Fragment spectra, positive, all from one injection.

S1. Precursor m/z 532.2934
m [4 to 15%] | 143.084,157.101 [C12H13+],195.121,208.064 [C7H14NO4S+],209.134,211.148 [C16H19+],214.128,317.225 [C24H29+],494.255
s [15 to 50%] | 126.021 [C2H8NO3S+],181.101 [C14H13+],197.135 [C12H21S+],223.147 [C17H19+],227.146 [C13H23OS+],336.242,353.250,461.251 [C23H41O7S+ loss of C3H5NO],462.255,479.271,497.276,512.268,514.285 [C26H44NO7S+ loss of H2O],532.291
vs [over 50%] | 213.124,335.237,460.253 [C26H38NO4S+ loss of H8O4],478.262 [C26H40NO5S+ loss of 3 H2O],496.274 [C26H42NO6S+ loss of 2 H2O]
ID: Likely formula C26H45NO8S ([M+H]+, ion C26H46NO8S+). Observed at 190 s.

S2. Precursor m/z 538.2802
m [4 to 15%] | 138.054,159.117 [C12H15+],186.076 [C8H12NO4+],480.281 [C26H42NO5S+ loss of H3NaO2],485.260 [C25H41O7S+ loss of CH4NNa],490.245,503.257,518.255,535.294
s [15 to 50%] | 126.022 [C2H8NO3S+],148.004,168.065,183.116,204.088 [C8H14NO5+],413.268,463.273,464.268,481.740,484.252,500.213,501.214,516.185,518.222,520.269 [C26H43NNaO6S+ loss of H2O],536.240,536.305
vs [over 50%] | 462.269,538.283 [precursor]
ID: Ion formula C26H45NNaO7S+; adduct and structure open. Likely class: Steroids and steroid derivatives. Observed at 258 s.

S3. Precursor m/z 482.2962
w [up to 4%] | 86.095 [C5H12N+],137.059 [C8H9O2+],157.096 [C7H13N2O2+],168.137,209.130 [C11H17N2O2+],211.146 [C16H19+],225.159 [C12H21N2O2+],237.123 [C12H17N2O3+],254.154 [C17H20NO+],302.172,350.205,364.206,368.239
m [4 to 15%] | 116.070 [C5H10NO2+],127.087 [C6H11N2O+],139.088 [C7H11N2O+],160.042,161.093 [C6H13N2O3+],163.108 [C6H15N2O3+],183.150 [C10H19N2O+],215.140 [C10H19N2O3+],240.170 [C12H22N3O2+],268.166 [C13H22N3O3+],339.238 [C17H31N4O3+],367.234 [C18H31N4O4+],480.275
s [15 to 50%] | 155.082 [C7H11N2O2+]
vs [over 50%] | 482.296 [precursor]
ID: Likely formula C23H39N5O6 ([M+H]+, ion C23H40N5O6+). Observed at 153 s.

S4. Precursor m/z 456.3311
w [up to 4%] | 79.052,81.069 [C6H9+],83.086 [C6H11+],107.085 [C8H11+],109.104,121.102 [C9H13+],144.103 [C7H14NO2+],146.034,147.114,148.118,149.131 [C11H17+],161.095 [C11H13O+],161.134 [C12H17+],185.130,223.174,241.197 [C18H25+],259.202,279.232 [C18H31O2+],319.190,361.238 [C22H33O4+ loss of C3H13NO2],426.137,437.259,454.229,454.319
m [4 to 15%] | 85.029 [C4H5O2+],135.116 [C10H15+],277.215 [C18H29O2+]
vs [over 50%] | 456.331 [precursor]
ID: [M+H]+ of CAR 18:2;O2, C25H45NO6 (rule-based lipid annotation). Observed at 352 s.

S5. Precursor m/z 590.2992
m [4 to 15%] | 116.068,155.118 [C8H15N2O+],160.042 [C6H10NO2S+],174.060,183.116 [C14H15+],199.150 [C12H23S+],203.124,208.064,213.165,214.127,227.144,324.135,333.093 [C16H17N2O4S+],355.260,360.196,463.277,498.292,554.246
s [15 to 50%] | 120.082 [C8H10N+],126.024,146.164 [C7H20N3+],245.130,337.252,462.271,478.259,480.275
vs [over 50%] | 213.124 [C10H17N2O3+],590.302 [precursor]
ID: Likely formula C29H43N5O6S ([M+H]+, ion C29H44N5O6S+). Observed at 231 s.
Candidates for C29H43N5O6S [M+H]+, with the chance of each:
- CSCCC(NC(=O)C(N)C(C)C)C(=O)NC(Cc1ccccc1)C(=O)N1CCCC1C(=O)N1CCCC1C(=O)O (in silico) 0.10
- something else 0.90

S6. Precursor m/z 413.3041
w [up to 4%] | 85.031,97.100 [C7H13+],125.098 [C8H13O+],161.098,171.118 [C13H15+],189.163 [C14H21+],302.223,411.198
m [4 to 15%] | 130.049,133.101 [C10H13+],143.086 [C11H11+],145.101 [C11H13+],157.100 [C12H13+],159.116 [C12H15+],160.043,173.131 [C13H17+],199.150,213.167,241.199,253.196 [C19H25+],289.214 [C19H29O2+],301.223,396.293,398.312,411.299
s [15 to 50%] | 395.294 [C27H39O2+ loss of H2O],397.310
vs [over 50%] | 413.304 [precursor]
ID: Ion formula C27H41O3+; adduct and structure open. Observed at 338 s.

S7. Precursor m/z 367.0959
m [4 to 15%] | 114.036 [C5H8NS+],128.054 [C6H10NS+],140.073,161.046,162.056 [C9H8NO2+],174.060 [C7H12NO2S+],277.101 [C14H17N2O2S+ loss of C2H2O4],324.110,349.088 [C16H17N2O5S+ loss of H2O]
s [15 to 50%] | 105.034 [C7H5O+],323.106 [C15H19N2O4S+ loss of CO2],367.096 [precursor]
vs [over 50%] | 160.043 [C6H10NO2S+]
ID: Likely formula C16H18N2O6S ([M+H]+, ion C16H19N2O6S+). Observed at 188 s.
Candidates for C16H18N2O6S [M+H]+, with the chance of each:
- CC1(C)SC(C(NC(=O)C(=O)c2ccccc2)C(=O)O)NC1C(=O)O (in silico) 0.15
- CC1(C)SC(C(=O)C(NC(=O)c2ccccc2)C(=O)O)NC1C(=O)O (in silico) 0.06
- something else 0.79

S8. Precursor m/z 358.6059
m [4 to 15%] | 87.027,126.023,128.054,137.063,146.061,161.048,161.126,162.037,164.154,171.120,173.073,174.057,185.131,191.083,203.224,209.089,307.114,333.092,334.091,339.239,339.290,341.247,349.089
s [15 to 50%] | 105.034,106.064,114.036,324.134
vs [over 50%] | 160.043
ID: Not annotated. Observed at 269 s.

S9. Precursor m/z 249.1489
m [4 to 15%] | 89.043,105.071 [C8H9+],125.994,135.117 [C10H15+],147.124,157.065,161.125,162.128,163.112 [C11H15O+ loss of C4H6O2],170.095,173.105,174.103,175.112 [C12H15O+ loss of C3H6O2],179.110,187.200,193.079,197.094 [C14H13O+ loss of CH8O2],202.124,204.143,215.178,217.055,227.079,232.135,234.098
s [15 to 50%] | 116.072,249.153
vs [over 50%] | 203.144 [C14H19O+ loss of CH2O2],231.139 [C15H19O2+ loss of H2O]
ID: Ion formula C15H21O3+; adduct and structure open. Observed at 223 s.

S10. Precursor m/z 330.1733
w [up to 4%] | 133.067 [C6H13OS+],139.020 [C7H7OS+],191.145 [C10H23OS+],198.129 [C14H16N+],210.160,267.162,270.153 [C14H24NO2S+ loss of C2H4O2],284.170 [C15H26NO2S+ loss of CH2O2],294.152 [C16H24NO2S+ loss of 2 H2O],314.151
m [4 to 15%] | 88.040 [C3H6NO2+],122.027 [C3H8NO2S+],130.049 [C5H8NO3+],160.042 [C6H10NO2S+],161.132 [C12H17+],226.133,226.178 [C13H24NO2+],241.126 [C13H21O2S+ loss of C3H7NO2],244.139,266.157 [C15H24NOS+ loss of CH2O2 + H2O],285.185,313.151
s [15 to 50%] | 141.129,208.170 [C13H22NO+],209.154 [C13H21O2+],312.164 [C16H26NO3S+ loss of H2O]
vs [over 50%] | 225.131 [C13H21OS+],330.173 [precursor]
ID: Likely formula C16H27NO4S ([M+H]+, ion C16H28NO4S+). Observed at 294 s.

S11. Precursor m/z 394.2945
w [up to 4%] | 91.054 [C7H7+],95.085 [C7H11+],97.099,110.110,121.102 [C9H13+],123.077,123.112,129.078,133.106,135.118 [C10H15+],142.097,144.100,145.099 [C11H13+],151.111 [C10H15O+],159.115 [C12H15+],179.034 [C9H7O4+],183.067,191.180 [C14H23+],215.182,233.192,335.218 [C20H31O4+ loss of C3H9N],359.282,388.765
m [4 to 15%] | 93.070 [C7H9+],333.204
s [15 to 50%] | 85.028 [C4H5O2+],392.278
vs [over 50%] | 394.294 [precursor]
ID: Ion formula C23H40NO4+; adduct and structure open. Observed at 393 s.

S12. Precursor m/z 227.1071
w [up to 4%] | 95.086 [C7H11+],115.054 [C9H7+],123.046,129.066,143.083,145.927,153.067,161.968,176.063,178.080,194.074,195.083,196.074,199.110 [C14H15O+ loss of CO],204.920,208.177,212.086
m [4 to 15%] | 97.028 [C5H5O2+],105.939,117.068 [C9H9+],121.065 [C8H9O+],149.059 [C9H9O2+ loss of C6H6],165.069 [C13H9+ loss of C2H6O2],166.076,183.117 [C14H15+ loss of CO2],204.965,211.078
vs [over 50%] | 227.107 [precursor]
ID: Ion formula C15H15O2+; adduct and structure open. Observed at 368 s.
Candidates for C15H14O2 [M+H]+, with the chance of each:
- Pinosylvin methyl ether, COc1cc(O)cc(C=Cc2ccccc2)c1 0.30
- something else 0.70

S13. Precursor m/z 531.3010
m [4 to 15%] | 131.087 [C7H15S+],133.100 [C10H13+],145.102 [C11H13+],159.118 [C12H15+],160.047,169.100 [C13H13+],189.164 [C14H21+],197.080 [C10H13O4+],199.150,215.174,241.197,269.194 [C16H29OS+],396.299,431.319,432.311,528.369,529.270,529.305
s [15 to 50%] | 395.293,398.317,414.309,416.324
vs [over 50%] | 397.312 [C24H45O2S+],413.304 [C24H45O3S+],415.322 [C24H47O3S+]
ID: Ion formula C27H47O8S+; adduct and structure open. Observed at 340 s.
Candidates, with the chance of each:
- 5beta-scymnol sulfate, CC(CCC(O)C(CO)COS(=O)(=O)O)C1CCC2C3C(O)CC4CC(O)CCC4(C)C3CC(O)C12C as [M+H-H2O]+ 0.19
- CC(CCCC(C)C1CCC2C3C(O)CC4CC(OS(=O)(=O)O)CCC4(C)C3CC(O)C12C)C(=O)O as [M+H]+ (in silico) 0.03
- something else 0.78

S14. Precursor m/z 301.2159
w [up to 4%] | 93.026,115.054 [C9H7+],164.029,219.061,269.134,272.125,274.140,276.134
m [4 to 15%] | 95.086 [C7H11+],121.102 [C9H13+],133.101 [C10H13+],139.114,171.120,173.130,187.150 [C14H19+],199.147 [C15H19+],201.165 [C15H21+],213.165 [C16H21+ loss of C4H8O2],215.181 [C16H23+ loss of C4H6O2],245.150,281.258,283.211,283.844,299.165,299.202
s [15 to 50%] | 255.212 [C19H27+ loss of CH2O2],256.217
vs [over 50%] | 301.215 [precursor]
ID: Ion formula C20H29O2+; adduct and structure open. Observed at 380 s.

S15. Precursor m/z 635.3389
m [4 to 15%] | 211.145 [C11H19N2O2+],274.092,296.161,391.236,419.227,427.256,617.324 [C30H45N6O8+ loss of H2O]
s [15 to 50%] | 217.119,315.175
vs [over 50%] | 314.171 [C14H24N3O5+],635.338 [precursor]
ID: Likely formula C30H46N6O9 ([M+H]+, ion C30H47N6O9+). Observed at 162 s.
Candidates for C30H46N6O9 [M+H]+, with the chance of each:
- CC(C)CC(NC(=O)C1CCCN1C(=O)C1CCC(=O)N1)C(=O)N1CCCC1C(=O)N1CCCC1C(=O)NC(C(=O)O)C(C)O (in silico) 0.13
- CCC(C)C(NC(=O)C1CCCN1C(=O)C1CCC(=O)N1)C(=O)N1CCCC1C(=O)N1CCCC1C(=O)NC(C(=O)O)C(C)O (in silico) 0.03
- something else 0.84

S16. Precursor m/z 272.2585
m [4 to 15%] | 79.053 [C6H7+],83.086 [C6H11+],95.083,97.102 [C7H13+],100.076 [C5H10NO+],109.103,160.042,164.107,207.153,211.058,217.083,219.186,227.171,232.096,233.094,235.130,236.246,240.150,243.112,253.040,256.247,257.101,261.133,267.176,270.125
s [15 to 50%] | 224.238 [C15H30N+ loss of CH4O2],272.257 [precursor]
vs [over 50%] | 254.248 [C16H32NO+ loss of H2O]
ID: Ion formula C16H34NO2+; adduct and structure open. Observed at 363 s.

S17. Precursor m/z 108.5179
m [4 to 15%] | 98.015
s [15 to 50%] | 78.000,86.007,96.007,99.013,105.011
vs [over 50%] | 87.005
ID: No confident match or formula. Observed at 372 s.

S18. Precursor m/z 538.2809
m [4 to 15%] | 120.081 [C8H10N+],147.120 [C8H19S+],150.065,185.133 [C14H17+],191.142,204.085,213.124 [C13H18NaO+],213.162,229.155 [C14H22NaO+],355.268 [C21H39O2S+],413.260,414.269 [C22H40NO4S+],462.263,480.277,484.248,499.756,500.240,508.252,518.219,521.301,524.202,524.748
s [15 to 50%] | 481.277,502.261,520.279,536.242
vs [over 50%] | 148.004,538.281 [precursor]
ID: Ion formula C26H45NNaO7S+; adduct and structure open. Observed at 234 s.

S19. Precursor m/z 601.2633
m [4 to 15%] | 271.146,285.124 [C16H17N2O3+],301.147,303.134 [C16H19N2O4+],601.263 [precursor]
s [15 to 50%] | 300.142
vs [over 50%] | 299.139 [C17H19N2O3+]
ID: Ion formula C33H37N4O7+; adduct and structure open. Likely class: Tetrapyrroles and derivatives. Observed at 323 s.

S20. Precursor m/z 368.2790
w [up to 4%] | 95.086 [C7H11+],98.107,109.102 [C8H13+],116.073,123.118 [C9H15+],129.073,133.100 [C10H13+],135.111,137.097 [C9H13O+],144.105,147.118 [C11H15+],163.143,181.066,189.164 [C14H21+],207.175 [C14H23O+],309.205 [C18H29O4+ loss of C3H9N],312.124,313.128,324.135,330.142,351.199,357.739,366.264
s [15 to 50%] | 85.028 [C4H5O2+]
vs [over 50%] | 368.279 [precursor]
ID: Ion formula C21H38NO4+; adduct and structure open. Observed at 362 s.

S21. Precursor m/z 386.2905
w [up to 4%] | 81.069 [C6H9+],83.084 [C6H11+],119.085 [C9H11+],122.026,130.048 [C5H8NO3+],135.084,136.090,155.110,167.113,189.164 [C14H21+],211.147 [C16H19+],219.099,223.171 [C14H23O2+],234.127,243.166,250.238,349.244,366.220,368.234,384.189
m [4 to 15%] | 133.101 [C10H13+],144.102 [C7H14NO2+],163.149 [C12H19+],205.156,215.142
s [15 to 50%] | 85.029 [C4H5O2+],384.273
vs [over 50%] | 386.291 [precursor]
ID: Level 3: CAR 14:1;O | C21H39NO5 | [M+H]+. Only the carbons, unsaturation and extra oxygens of the chain are known. Observed at 308 s.

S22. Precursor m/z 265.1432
m [4 to 15%] | 108.051,115.963,129.994,135.039,135.080 [C9H11O+],143.119,146.063,149.099,151.112 [C10H15O+],153.053 [C8H9O3+],159.093,163.155,165.100,169.112,173.128,176.091,177.092 [C11H13O2+ loss of C4H8O2],179.103,204.110,209.133,216.081,218.129,220.138,236.063
s [15 to 50%] | 163.077 [C10H11O2+],164.083,178.099
vs [over 50%] | 219.140 [C14H19O2+ loss of CH2O2]
ID: Ion formula C15H21O4+; adduct and structure open. Observed at 195 s.

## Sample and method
Organism or sample type: Mus musculus
Mass spectrometer: maXis
Preparation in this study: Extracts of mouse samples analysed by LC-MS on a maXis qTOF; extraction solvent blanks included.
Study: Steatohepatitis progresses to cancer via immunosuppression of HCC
Tags: HCC, NAFLD, NASH
